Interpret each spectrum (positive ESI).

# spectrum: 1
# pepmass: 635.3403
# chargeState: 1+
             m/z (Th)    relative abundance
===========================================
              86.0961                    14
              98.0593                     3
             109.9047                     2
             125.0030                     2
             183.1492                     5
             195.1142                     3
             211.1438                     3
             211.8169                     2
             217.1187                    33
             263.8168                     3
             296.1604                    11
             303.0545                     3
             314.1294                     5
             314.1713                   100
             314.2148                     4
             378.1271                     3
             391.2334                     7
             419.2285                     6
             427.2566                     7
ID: Ion C30H47N6O9+, likely [M+H]+ of C30H46N6O9; structure open. Likely class: Polypeptides. It comes off at 227 s.
Fragment ions: 86.0961 C5H12N+; 183.1492 C10H19N2O+; 296.1604 C14H22N3O4+; 314.1713 C14H24N3O5+
Possible structures for C30H46N6O9 [M+H]+ (probability): CC(C)CC(NC(=O)C1CCCN1C(=O)C1CCC(=O)N1)C(=O)N1CCCC1C(=O)N1CCCC1C(=O)NC(C(=O)O)C(C)O (in silico), p=13%; CCC(C)C(NC(=O)C1CCCN1C(=O)C1CCC(=O)N1)C(=O)N1CCCC1C(=O)N1CCCC1C(=O)NC(C(=O)O)C(C)O (in silico), p=3%; none of these, p=84%

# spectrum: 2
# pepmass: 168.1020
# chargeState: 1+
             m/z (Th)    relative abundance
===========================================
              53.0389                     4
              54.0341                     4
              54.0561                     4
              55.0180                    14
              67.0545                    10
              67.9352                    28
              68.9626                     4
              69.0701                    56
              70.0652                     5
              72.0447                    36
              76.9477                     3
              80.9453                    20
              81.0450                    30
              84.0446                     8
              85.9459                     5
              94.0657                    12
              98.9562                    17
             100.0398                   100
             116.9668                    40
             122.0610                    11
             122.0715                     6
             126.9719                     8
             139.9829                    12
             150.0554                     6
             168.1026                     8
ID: Ion formula C9H14NO2+; adduct and structure open. May be an in-source fragment. It comes off at 231 s.
Fragment ions: 54.0341 C3H4N+; 55.0180 C3H3O+; 67.0545 C5H7+; 69.0701 C5H9+; 70.0652 C4H8N+; 72.0447 C3H6NO+; 84.0446 C4H6NO+; 94.0657 C6H8N+; 100.0398 C4H6NO2+; 168.1026 C9H14NO2+ (precursor)

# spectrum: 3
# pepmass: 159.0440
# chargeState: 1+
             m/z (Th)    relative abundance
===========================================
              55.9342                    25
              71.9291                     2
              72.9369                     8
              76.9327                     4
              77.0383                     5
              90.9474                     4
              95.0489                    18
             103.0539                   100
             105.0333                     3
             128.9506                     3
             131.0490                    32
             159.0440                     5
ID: Ion formula C10H7O2+; adduct and structure open. It comes off at 215 s.
Fragment ions: 77.0383 C6H5+; 103.0539 C8H7+; 131.0490 C9H7O+; 159.0440 C10H7O2+ (precursor)
Possible structures for C10H6O2 [M+H]+ (probability): 1,2-Naphthoquinone, O=C1C=Cc2ccccc2C1=O, p=20%; 1,4-Naphthoquinone, O=C1C=CC(=O)c2ccccc21, p=7%; 3-methylideneindene-1,2-dione, C=C1C(=O)C(=O)c2ccccc21, p=5%; none of these, p=68%

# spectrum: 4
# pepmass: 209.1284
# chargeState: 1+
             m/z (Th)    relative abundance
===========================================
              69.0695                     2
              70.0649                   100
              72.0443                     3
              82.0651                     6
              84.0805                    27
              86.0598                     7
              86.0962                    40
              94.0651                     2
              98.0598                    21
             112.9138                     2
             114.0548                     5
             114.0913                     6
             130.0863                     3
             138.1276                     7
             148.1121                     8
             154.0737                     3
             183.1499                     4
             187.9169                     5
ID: Ion formula C11H17N2O2+; adduct and structure open. It comes off at 217 s.
Fragment ions: 70.0649 C4H8N+; 82.0651 C5H8N+; 84.0805 C5H10N+; 86.0598 C4H8NO+; 86.0962 C5H12N+; 98.0598 C5H8NO+; 114.0548 C5H8NO2+; 114.0913 C6H12NO+; 138.1276 C9H16N+; 148.1121 C10H14N+

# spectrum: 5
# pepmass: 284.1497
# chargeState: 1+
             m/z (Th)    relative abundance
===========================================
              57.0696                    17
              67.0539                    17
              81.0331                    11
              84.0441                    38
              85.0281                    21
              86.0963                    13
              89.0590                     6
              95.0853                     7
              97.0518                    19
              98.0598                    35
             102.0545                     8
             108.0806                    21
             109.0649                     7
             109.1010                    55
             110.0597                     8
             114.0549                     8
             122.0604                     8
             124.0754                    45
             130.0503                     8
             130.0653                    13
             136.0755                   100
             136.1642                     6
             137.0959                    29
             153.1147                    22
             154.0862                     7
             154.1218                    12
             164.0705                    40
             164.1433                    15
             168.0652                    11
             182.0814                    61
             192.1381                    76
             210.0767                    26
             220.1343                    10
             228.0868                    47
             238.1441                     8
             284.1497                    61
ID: Ion formula C14H22NO5+; adduct and structure open. It comes off at 233 s.
Fragment ions: 57.0696 C4H9+; 67.0539 C5H7+; 81.0331 C5H5O+; 84.0441 C4H6NO+; 85.0281 C4H5O2+; 86.0963 C5H12N+; 89.0590 C4H9O2+; 95.0853 C7H11+; 98.0598 C5H8NO+; 102.0545 C4H8NO2+; 108.0806 C7H10N+; 109.0649 C7H9O+; 109.1010 C8H13+; 110.0597 C6H8NO+; 114.0549 C5H8NO2+; 122.0604 C7H8NO+; 124.0754 C7H10NO+; 130.0503 C5H8NO3+; 130.0653 C9H8N+; 136.0755 C8H10NO+; 137.0959 C9H13O+; 154.0862 C8H12NO2+; 154.1218 C9H16NO+; 164.0705 C9H10NO2+; 164.1433 C11H18N+; 168.0652 C8H10NO3+; 182.0814 C9H12NO3+; 192.1381 C12H18NO+; 210.0767 C10H12NO4+; 228.0868 C10H14NO5+; 238.1441 C13H20NO3+; 284.1497 C14H22NO5+ (precursor)

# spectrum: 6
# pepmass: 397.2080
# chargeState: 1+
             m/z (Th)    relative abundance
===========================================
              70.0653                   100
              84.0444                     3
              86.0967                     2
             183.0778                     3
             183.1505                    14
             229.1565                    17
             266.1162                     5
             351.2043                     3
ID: Ion C18H29N4O6+, likely [M+H]+ of C18H28N4O6; structure open. It comes off at 215 s.
Fragment ions: 70.0653 C4H8N+; 229.1565 C14H19N3+•
Possible structures for C18H28N4O6 [M+H]+ (probability): CCC(C)C(NC(=O)C1CCCN1C(=O)CNC(=O)C1CCC(=O)N1)C(=O)O (in silico), p=11%; CC(C)CC(NC(=O)C1CCCN1C(=O)CNC(=O)C1CCC(=O)N1)C(=O)O (in silico), p=3%; none of these, p=86%

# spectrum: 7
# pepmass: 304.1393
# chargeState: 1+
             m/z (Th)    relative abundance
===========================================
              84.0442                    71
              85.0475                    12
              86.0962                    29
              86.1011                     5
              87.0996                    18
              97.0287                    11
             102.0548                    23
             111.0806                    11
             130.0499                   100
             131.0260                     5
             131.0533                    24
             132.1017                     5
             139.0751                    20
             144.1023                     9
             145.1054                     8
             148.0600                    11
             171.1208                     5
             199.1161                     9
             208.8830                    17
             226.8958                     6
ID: Ion C13H22NO7+, likely [M+H]+ of C13H21NO7; structure open. It comes off at 227 s.
Fragment ions: 84.0442 C4H6NO+; 86.0962 C5H12N+; 97.0287 C5H5O2+; 102.0548 C4H8NO2+; 111.0806 C7H11O+; 130.0499 C5H8NO3+; 132.1017 C6H14NO2+; 139.0751 C8H11O2+; 144.1023 C7H14NO2+; 148.0600 C5H10NO4+
Possible structures for C13H21NO7 [M+H]+ (probability): O=C(O)CCCCCCC(=O)NC(CCC(=O)O)C(=O)O (in silico), p=19%; 2-[[(4S)-4-carboxy-5-methylhexanoyl]amino]pentanedioic acid, CC(C)C(CCC(=O)NC(CCC(=O)O)C(=O)O)C(=O)O, p=3%; none of these, p=78%

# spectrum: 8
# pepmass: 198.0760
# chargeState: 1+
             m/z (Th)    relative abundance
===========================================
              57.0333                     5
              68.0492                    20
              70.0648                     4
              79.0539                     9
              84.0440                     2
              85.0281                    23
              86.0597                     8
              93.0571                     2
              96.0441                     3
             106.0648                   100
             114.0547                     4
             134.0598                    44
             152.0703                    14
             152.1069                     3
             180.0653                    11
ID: Ion C9H12NO4+, likely [M+H]+ of C9H11NO4; structure open. It comes off at 219 s.
Fragment ions: 57.0333 C3H5O+; 68.0492 C4H6N+; 79.0539 C6H7+; 85.0281 C4H5O2+; 86.0597 C4H8NO+; 106.0648 C7H8N+; 134.0598 C8H8NO+; 152.0703 C8H10NO2+; 180.0653 C9H10NO3+
Possible structures for C9H11NO4 [M+H]+ (probability): 2-pyrrol-1-ylpentanedioic acid, O=C(O)CCC(C(=O)O)n1cccc1, p=18%; none of these, p=82%

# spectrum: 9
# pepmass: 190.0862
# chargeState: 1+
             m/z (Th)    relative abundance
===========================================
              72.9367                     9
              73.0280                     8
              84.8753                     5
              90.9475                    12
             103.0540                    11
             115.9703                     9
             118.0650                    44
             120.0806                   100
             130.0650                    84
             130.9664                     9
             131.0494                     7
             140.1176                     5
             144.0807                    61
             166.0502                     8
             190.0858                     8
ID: Ion C11H12NO2+, likely [M+H]+ of C11H11NO2; structure open. It comes off at 226 s.
Fragment ions: 73.0280 C3H5O2+; 103.0540 C8H7+; 118.0650 C8H8N+; 120.0806 C8H10N+; 130.0650 C9H8N+; 131.0494 C9H7O+; 144.0807 C10H10N+; 190.0858 C11H12NO2+ (precursor)

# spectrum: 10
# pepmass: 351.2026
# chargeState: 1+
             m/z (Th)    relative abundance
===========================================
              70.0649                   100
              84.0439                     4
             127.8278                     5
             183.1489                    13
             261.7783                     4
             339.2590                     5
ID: Ion formula C17H27N4O4+; adduct and structure open. Likely class: Carboxylic acids and derivatives. It comes off at 214 s.
Fragment ions: 70.0649 C4H8N+; 84.0439 C4H6NO+; 183.1489 C10H19N2O+

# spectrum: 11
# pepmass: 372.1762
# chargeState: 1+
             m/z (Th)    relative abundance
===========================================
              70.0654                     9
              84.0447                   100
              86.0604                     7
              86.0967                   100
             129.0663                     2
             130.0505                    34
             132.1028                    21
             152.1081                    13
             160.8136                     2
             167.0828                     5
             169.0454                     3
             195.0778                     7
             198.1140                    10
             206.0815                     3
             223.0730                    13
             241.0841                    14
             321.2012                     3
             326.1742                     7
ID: Ion formula C16H26N3O7+; adduct and structure open. Likely class: Carboxylic acids and derivatives. It comes off at 214 s.
Fragment ions: 70.0654 C4H8N+; 84.0447 C4H6NO+; 86.0604 C4H8NO+; 86.0967 C5H12N+; 130.0505 C5H8NO3+; 198.1140 C13H14N2+•; 223.0730 C13H9N3O+•; 241.0841 C13H11N3O2+•

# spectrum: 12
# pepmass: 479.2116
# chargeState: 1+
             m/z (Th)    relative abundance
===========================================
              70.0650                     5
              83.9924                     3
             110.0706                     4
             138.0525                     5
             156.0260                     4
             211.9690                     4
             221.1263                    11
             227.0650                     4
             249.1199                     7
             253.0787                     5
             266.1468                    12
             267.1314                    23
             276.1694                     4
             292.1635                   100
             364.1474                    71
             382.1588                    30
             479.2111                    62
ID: Ion C20H32N4NaO8+, likely [M+Na]+ of C20H32N4O8; structure open. It comes off at 221 s.
Fragment ions: 70.0650 C4H8N+; 110.0706 C5H8N3+; 138.0525 C5H9NNaO2+; 156.0260 C4H7NNaO4+; 221.1263 C10H18N2NaO2+; 253.0787 C9H14N2NaO5+; 266.1468 C11H21N3NaO3+; 267.1314 C11H20N2NaO4+; 276.1694 C15H22N3O2+; 292.1635 C13H23N3NaO3+; 364.1474 C15H23N3NaO6+; 479.2111 C20H32N4NaO8+ (precursor)

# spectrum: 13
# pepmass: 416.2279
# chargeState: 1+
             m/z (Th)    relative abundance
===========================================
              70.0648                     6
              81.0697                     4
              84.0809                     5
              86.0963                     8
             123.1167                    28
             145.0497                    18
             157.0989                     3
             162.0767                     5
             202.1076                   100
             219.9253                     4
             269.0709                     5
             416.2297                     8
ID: Ion C20H34NO8+, likely [M+H]+ of C20H33NO8; structure open. It comes off at 222 s.
Fragment ions: 70.0648 C4H8N+; 81.0697 C6H9+; 84.0809 C5H10N+; 86.0963 C5H12N+; 123.1167 C9H15+; 145.0497 C6H9O4+; 162.0767 C6H12NO4+; 202.1076 C9H16NO4+; 416.2297 C20H34NO8+ (precursor)
Possible structures for C20H33NO8 [M+H]+ (probability): COC(=O)CCC(=O)OC1CC(C)(C)N(CCOC(=O)CCC(=O)O)C(C)(C)C1 (in silico), p=21%; none of these, p=79%

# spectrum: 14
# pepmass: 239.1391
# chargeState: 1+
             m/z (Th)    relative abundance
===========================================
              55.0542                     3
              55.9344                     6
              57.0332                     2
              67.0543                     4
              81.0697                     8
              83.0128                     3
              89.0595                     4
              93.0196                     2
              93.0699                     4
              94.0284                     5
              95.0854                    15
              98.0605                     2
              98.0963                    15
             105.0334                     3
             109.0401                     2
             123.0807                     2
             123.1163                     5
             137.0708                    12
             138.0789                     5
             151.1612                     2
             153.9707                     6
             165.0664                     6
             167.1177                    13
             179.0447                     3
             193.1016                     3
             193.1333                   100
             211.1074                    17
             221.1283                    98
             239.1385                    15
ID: Ion C12H19N2O3+, likely [M+H]+ of C12H18N2O3; structure open. It comes off at 225 s.
Fragment ions: 81.0697 C6H9+; 94.0284 C5H4NO+; 95.0854 C7H11+; 98.0963 C6H12N+; 123.1163 C9H15+; 137.0708 C7H9N2O+; 165.0664 C8H9N2O2+; 167.1177 C9H15N2O+; 193.1333 C11H17N2O+; 211.1074 C10H15N2O3+; 221.1283 C12H17N2O2+; 239.1385 C12H19N2O3+ (precursor)

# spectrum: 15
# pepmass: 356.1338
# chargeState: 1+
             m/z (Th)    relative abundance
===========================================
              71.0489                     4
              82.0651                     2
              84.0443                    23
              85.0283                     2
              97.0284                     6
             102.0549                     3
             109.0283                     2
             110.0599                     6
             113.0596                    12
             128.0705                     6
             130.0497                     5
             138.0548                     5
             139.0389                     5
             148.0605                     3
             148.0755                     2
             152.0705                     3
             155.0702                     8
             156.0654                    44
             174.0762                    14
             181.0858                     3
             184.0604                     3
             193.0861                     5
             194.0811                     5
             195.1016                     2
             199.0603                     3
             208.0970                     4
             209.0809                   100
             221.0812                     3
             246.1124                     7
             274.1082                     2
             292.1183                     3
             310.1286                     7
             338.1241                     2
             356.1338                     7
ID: Ion C16H22NO8+, likely [M+H]+ of C16H21NO8; structure open. It comes off at 228 s.
Fragment ions: 84.0443 C4H6NO+; 97.0284 C5H5O2+; 110.0599 C6H8NO+; 113.0596 C6H9O2+; 128.0705 C6H10NO2+; 130.0497 C5H8NO3+; 138.0548 C7H8NO2+; 139.0389 C7H7O3+; 155.0702 C8H11O3+; 156.0654 C7H10NO3+; 174.0762 C7H12NO4+; 193.0861 C11H13O3+; 194.0811 C10H12NO3+; 208.0970 C11H14NO3+; 209.0809 C11H13O4+; 246.1124 C14H16NO3+; 310.1286 C15H20NO6+; 356.1338 C16H22NO8+ (precursor)

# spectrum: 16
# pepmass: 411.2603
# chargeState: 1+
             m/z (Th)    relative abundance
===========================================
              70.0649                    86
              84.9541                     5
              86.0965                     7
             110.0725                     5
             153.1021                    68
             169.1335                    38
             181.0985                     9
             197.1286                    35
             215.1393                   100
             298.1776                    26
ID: Ion C20H35N4O5+, likely [M+H]+ of C20H34N4O5; structure open. It comes off at 217 s.
Fragment ions: 70.0649 C4H8N+; 86.0965 C5H12N+; 153.1021 C8H13N2O+; 169.1335 C9H17N2O+; 197.1286 C10H17N2O2+; 215.1393 C10H19N2O3+

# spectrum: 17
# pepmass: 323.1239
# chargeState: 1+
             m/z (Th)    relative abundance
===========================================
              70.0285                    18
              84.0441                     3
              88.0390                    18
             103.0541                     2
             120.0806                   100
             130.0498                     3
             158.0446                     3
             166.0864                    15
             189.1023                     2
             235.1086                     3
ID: Ion C15H19N2O6+, likely [M+H]+ of C15H18N2O6; structure open. Likely class: Carboxylic acids and derivatives. It comes off at 227 s.
Fragment ions: 70.0285 C3H4NO+; 88.0390 C3H6NO2+; 120.0806 C8H10N+; 166.0864 C9H12NO2+
Possible structures for C15H18N2O6 [M+H]+ (probability): CC(=O)NC(CC(=O)O)C(=O)NC(Cc1ccccc1)C(=O)O (in silico), p=21%; none of these, p=79%

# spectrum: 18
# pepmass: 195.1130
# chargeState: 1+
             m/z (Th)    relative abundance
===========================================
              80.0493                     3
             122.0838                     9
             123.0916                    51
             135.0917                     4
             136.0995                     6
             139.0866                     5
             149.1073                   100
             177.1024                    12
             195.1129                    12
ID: Ion C10H15N2O2+, likely [M+H]+ of C10H14N2O2; structure open. It comes off at 218 s.
Fragment ions: 123.0916 C7H11N2+; 135.0917 C8H11N2+; 139.0866 C7H11N2O+; 149.1073 C9H13N2+; 177.1024 C10H13N2O+; 195.1129 C10H15N2O2+ (precursor)
Possible structures for C10H14N2O2 [M+H]+ (probability): 4-(5,6-dimethylpyrazin-2-yl)butanoic acid, Cc1ncc(CCCC(=O)O)nc1C, p=10%; Cc1cnc(C)c(CCCC(=O)O)n1 (in silico), p=7%; Cc1cnc(CCCC(=O)O)c(C)n1 (in silico), p=4%; none of these, p=79%

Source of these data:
Organism: Amycolatopsis japonicum
Instrument: Orbitrap ID-X
Study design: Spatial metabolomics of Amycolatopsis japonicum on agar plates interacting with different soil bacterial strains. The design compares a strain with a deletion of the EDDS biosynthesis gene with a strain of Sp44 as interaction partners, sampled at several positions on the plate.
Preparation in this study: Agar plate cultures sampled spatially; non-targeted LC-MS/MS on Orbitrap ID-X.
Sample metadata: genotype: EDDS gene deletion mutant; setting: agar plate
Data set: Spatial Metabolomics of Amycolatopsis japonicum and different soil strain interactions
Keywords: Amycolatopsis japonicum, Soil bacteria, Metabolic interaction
